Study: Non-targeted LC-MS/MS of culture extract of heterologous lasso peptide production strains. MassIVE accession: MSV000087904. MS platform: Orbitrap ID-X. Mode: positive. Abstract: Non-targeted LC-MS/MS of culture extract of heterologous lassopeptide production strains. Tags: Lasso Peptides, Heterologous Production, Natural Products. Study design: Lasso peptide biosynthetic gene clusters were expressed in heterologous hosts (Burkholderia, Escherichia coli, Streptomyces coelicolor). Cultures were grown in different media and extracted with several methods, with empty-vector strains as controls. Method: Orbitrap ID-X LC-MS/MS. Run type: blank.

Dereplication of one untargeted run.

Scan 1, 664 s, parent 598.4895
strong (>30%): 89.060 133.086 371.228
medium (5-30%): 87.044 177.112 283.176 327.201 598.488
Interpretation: Ion C31H68NO9+, likely [M+NH4]+ of C31H64O9; structure open. Estimated probability 0.93.
Structure candidates for C31H64O9 [M+NH4]+, most likely first: CCCCCCCCCCCCCCCOCCOCCOCCOCCOCCOCCOCCOCCO (26%); CCCCCCCCCCCCCC(C)OCCOCCOCCOCCOCCOCCOCCOCCO (in silico) (5%); CC(C)CCCC(C)CCCC(C)CCOCCOCCOCCOCCOCCOCCOCCOCCO (4%); none of these (65%)

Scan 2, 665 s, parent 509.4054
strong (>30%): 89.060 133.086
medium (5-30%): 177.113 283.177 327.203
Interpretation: Ion C27H57O8+, likely [M+H]+ of C27H56O8; structure open. Estimated probability 0.97.
Structure candidates for C27H56O8 [M+H]+, most likely first: CCCCCCCCCCCCCOCCOCCOCCOCCOCCOCCOCCO (17%); CCCCCCCCCCCC(C)OCCOCCOCCOCCOCCOCCOCCO (in silico) (8%); CC(C)CCCCCCCCCCOCCOCCOCCOCCOCCOCCOCCO (4%); none of these (71%)

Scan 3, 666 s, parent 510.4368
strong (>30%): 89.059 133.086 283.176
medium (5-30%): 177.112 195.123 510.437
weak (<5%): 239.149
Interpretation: Ion C27H60NO7+, likely [M+NH4]+ of C27H56O7; structure open. Estimated probability 0.96.
Structure candidates for C27H56O7 [M+NH4]+, most likely first: CCCCCCCCCCCCCCCOCCOCCOCCOCCOCCOCCO (36%); CCCCCCCCCCCCCC(C)OCCOCCOCCOCCOCCOCCO (in silico) (7%); none of these (57%)

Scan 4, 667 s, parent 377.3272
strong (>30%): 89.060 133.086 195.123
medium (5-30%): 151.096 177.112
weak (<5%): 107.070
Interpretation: Fragment formulas: 195.123 C8H19O5+, 151.096 C6H15O4+. Ion C21H45O5+, likely [M+H]+ of C21H44O5; structure open. Estimated probability 0.98.
Structure candidates for C21H44O5 [M+H]+, most likely first: 2-[2-[2-(2-tridecoxyethoxy)ethoxy]ethoxy]ethanol, CCCCCCCCCCCCCOCCOCCOCCOCCO (46%); 2-[2-[2-[2-(11-methyldodecoxy)ethoxy]ethoxy]ethoxy]ethanol, CC(C)CCCCCCCCCCOCCOCCOCCOCCO (3%); none of these (51%)

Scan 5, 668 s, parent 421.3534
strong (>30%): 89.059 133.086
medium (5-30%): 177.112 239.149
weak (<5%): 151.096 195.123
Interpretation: Ion C23H49O6+, likely [M+H]+ of C23H48O6; structure open. Likely class: Organooxygen compounds. Estimated probability 0.99.
Structure candidates for C23H48O6 [M+H]+, most likely first: 2-[2-[2-[2-(2-tridecoxyethoxy)ethoxy]ethoxy]ethoxy]ethanol, CCCCCCCCCCCCCOCCOCCOCCOCCOCCO (16%); CCCCCCCCCCCC(C)OCCOCCOCCOCCOCCO (in silico) (8%); none of these (76%)

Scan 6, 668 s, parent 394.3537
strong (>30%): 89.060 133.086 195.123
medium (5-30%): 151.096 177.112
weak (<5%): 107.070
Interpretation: Ion C21H48NO5+, likely [M+NH4]+ of C21H44O5; structure open. Estimated probability 0.98.
Structure candidates for C21H44O5 [M+NH4]+, most likely first: 2-[2-[2-(2-tridecoxyethoxy)ethoxy]ethoxy]ethanol, CCCCCCCCCCCCCOCCOCCOCCOCCO (13%); 2-[2-[2-(2-tridecan-7-yloxyethoxy)ethoxy]ethoxy]ethanol, CCCCCCC(CCCCCC)OCCOCCOCCOCCO (6%); CCCCCCCCCCCC(C)OCCOCCOCCOCCO (in silico) (4%); none of these (77%)

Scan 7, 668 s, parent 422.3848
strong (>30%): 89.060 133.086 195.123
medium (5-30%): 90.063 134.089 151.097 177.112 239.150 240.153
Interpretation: Fragment formulas: 195.123 C8H19O5+, 151.097 C6H15O4+. Ion C23H52NO5+, likely [M+NH4]+ of C23H48O5; structure open. Estimated probability 0.92.
Structure candidates for C23H48O5 [M+NH4]+, most likely first: 2-[2-[2-(2-pentadecoxyethoxy)ethoxy]ethoxy]ethanol, CCCCCCCCCCCCCCCOCCOCCOCCOCCO (48%); none of these (52%)

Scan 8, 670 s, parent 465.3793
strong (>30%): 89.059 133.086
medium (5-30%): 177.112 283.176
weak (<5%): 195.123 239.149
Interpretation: Fragment formulas: 283.176 C12H27O7+, 239.149 C10H23O6+, 195.123 C8H19O5+. Ion C25H53O7+, likely [M+H]+ of C25H52O7; structure open. Estimated probability 0.99.
Structure candidates for C25H52O7 [M+H]+, most likely first: CCCCCCCCCCCCCOCCOCCOCCOCCOCCOCCO (18%); CCCCCCCCCCCC(C)OCCOCCOCCOCCOCCOCCO (in silico) (9%); none of these (73%)

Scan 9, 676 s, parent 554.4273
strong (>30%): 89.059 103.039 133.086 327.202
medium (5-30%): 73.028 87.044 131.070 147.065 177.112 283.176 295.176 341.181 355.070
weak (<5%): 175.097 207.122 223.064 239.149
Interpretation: Ion C28H60NO9+, likely [M+NH4]+ of C28H56O9; structure open. Likely class: Carboxylic acids and derivatives. Estimated probability 0.95.

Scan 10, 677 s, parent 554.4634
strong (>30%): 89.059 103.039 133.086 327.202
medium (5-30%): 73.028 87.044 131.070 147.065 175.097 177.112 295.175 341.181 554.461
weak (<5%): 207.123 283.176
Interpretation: Ion C29H64NO8+, likely [M+NH4]+ of C29H60O8; structure open. Estimated probability 0.94.
Structure candidates for C29H60O8 [M+NH4]+, most likely first: CCCCCCCCCCCCCCCOCCOCCOCCOCCOCCOCCOCCO (24%); CCCCCCCCCCCCCC(C)OCCOCCOCCOCCOCCOCCOCCO (in silico) (6%); none of these (70%)

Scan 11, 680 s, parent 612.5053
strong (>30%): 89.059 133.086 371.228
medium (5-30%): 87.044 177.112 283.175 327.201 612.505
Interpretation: Main product ions: 371.228 C16H35O9+, 327.201 C14H31O8+, 283.175 C12H27O7+, 87.044 C4H7O2+. Ion C32H70NO9+, likely [M+NH4]+ of C32H66O9; structure open. Estimated probability 0.95.
Structure candidates for C32H66O9 [M+NH4]+, most likely first: CCCCCCCCCCCCCCCCOCCOCCOCCOCCOCCOCCOCCOCCO (49%); CCCCCCCCCCCCCCC(C)OCCOCCOCCOCCOCCOCCOCCOCCO (in silico) (3%); none of these (48%)

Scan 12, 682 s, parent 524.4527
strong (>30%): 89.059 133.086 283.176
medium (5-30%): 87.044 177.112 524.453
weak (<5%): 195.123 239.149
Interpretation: Peaks explained: 283.176 C12H27O7+, 239.149 C10H23O6+, 195.123 C8H19O5+, 87.044 C4H7O2+. Ion C28H62NO7+, likely [M+NH4]+ of C28H58O7; structure open. Estimated probability 0.94.
Structure candidates for C28H58O7 [M+NH4]+, most likely first: CCCCCCCCCCCCCCCCOCCOCCOCCOCCOCCOCCO (45%); CCCCCCCCCCCCCCC(C)OCCOCCOCCOCCOCCOCCO (in silico) (4%); none of these (51%)

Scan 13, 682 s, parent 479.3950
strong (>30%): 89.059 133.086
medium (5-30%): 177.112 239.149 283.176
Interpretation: Fragments: 283.176 C12H27O7+, 239.149 C10H23O6+. Ion C26H55O7+, likely [M+H]+ of C26H54O7; structure open. Likely class: Organooxygen compounds. Estimated probability 0.98.
Structure candidates for C26H54O7 [M+H]+, most likely first: 3,6,9,12,15,18-Hexaoxadotriacontan-1-ol, CCCCCCCCCCCCCCOCCOCCOCCOCCOCCOCCO (29%); CCCCCCCCCCCCC(C)OCCOCCOCCOCCOCCOCCO (in silico) (5%); none of these (66%)

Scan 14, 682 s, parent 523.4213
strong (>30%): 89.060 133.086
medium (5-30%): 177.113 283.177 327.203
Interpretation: Ion C28H59O8+, likely [M+H]+ of C28H58O8; structure open. Estimated probability 0.96.
Structure candidates for C28H58O8 [M+H]+, most likely first: CCCCCCCCCCCCCCOCCOCCOCCOCCOCCOCCOCCO (40%); CCCCCCCCCCCCC(C)OCCOCCOCCOCCOCCOCCOCCO (in silico) (4%); none of these (56%)

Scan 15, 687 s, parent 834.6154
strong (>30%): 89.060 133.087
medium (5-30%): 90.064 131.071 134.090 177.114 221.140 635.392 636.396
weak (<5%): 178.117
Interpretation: No annotation.

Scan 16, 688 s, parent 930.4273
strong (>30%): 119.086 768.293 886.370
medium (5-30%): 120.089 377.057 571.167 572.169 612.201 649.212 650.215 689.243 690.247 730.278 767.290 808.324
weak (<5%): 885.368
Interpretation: Not annotated.

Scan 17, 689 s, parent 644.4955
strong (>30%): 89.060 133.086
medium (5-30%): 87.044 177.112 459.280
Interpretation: Level 3: related to the [M+NH4]+ ion of Polidocanol, CCCCCCCCCCCCOCCOCCOCCOCCOCCOCCOCCOCCOCCO, with +C2H4O (+44.0262 Da). Likely C32H66O11, observed as [M+NH4]+. The link is tentative.

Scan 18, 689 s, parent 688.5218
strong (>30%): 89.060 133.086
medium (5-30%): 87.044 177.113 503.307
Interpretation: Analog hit: Polidocanol | CCCCCCCCCCCCOCCOCCOCCOCCOCCOCCOCCOCCOCCO | [M+NH4]+ | delta +88.0524 | +C4H8O2. Formula C34H70O12, [M+NH4]+. Treat the relationship as a lead only.

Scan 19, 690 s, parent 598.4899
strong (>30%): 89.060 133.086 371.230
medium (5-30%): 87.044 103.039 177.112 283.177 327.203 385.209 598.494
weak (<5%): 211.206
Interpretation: Ion C31H68NO9+, likely [M+NH4]+ of C31H64O9; structure open. Estimated probability 0.93.
Structure candidates for C31H64O9 [M+NH4]+, most likely first: CCCCCCCCCCCCCCCOCCOCCOCCOCCOCCOCCOCCOCCO (26%); CCCCCCCCCCCCCC(C)OCCOCCOCCOCCOCCOCCOCCOCCO (in silico) (5%); CC(C)CCCC(C)CCCC(C)CCOCCOCCOCCOCCOCCOCCOCCOCCO (4%); none of these (65%)

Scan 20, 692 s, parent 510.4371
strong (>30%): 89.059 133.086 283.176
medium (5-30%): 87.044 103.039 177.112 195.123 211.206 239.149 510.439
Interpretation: Ion C27H60NO7+, likely [M+NH4]+ of C27H56O7; structure open. Estimated probability 0.96.
Structure candidates for C27H56O7 [M+NH4]+, most likely first: CCCCCCCCCCCCCCCOCCOCCOCCOCCOCCOCCO (36%); CCCCCCCCCCCCCC(C)OCCOCCOCCOCCOCCOCCO (in silico) (7%); none of these (57%)

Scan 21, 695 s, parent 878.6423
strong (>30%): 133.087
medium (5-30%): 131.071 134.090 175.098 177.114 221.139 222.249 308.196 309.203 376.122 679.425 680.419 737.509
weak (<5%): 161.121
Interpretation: Unknown.

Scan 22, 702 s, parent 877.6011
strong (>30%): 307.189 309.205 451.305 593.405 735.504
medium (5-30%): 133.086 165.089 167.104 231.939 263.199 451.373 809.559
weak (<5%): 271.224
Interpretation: Unknown.
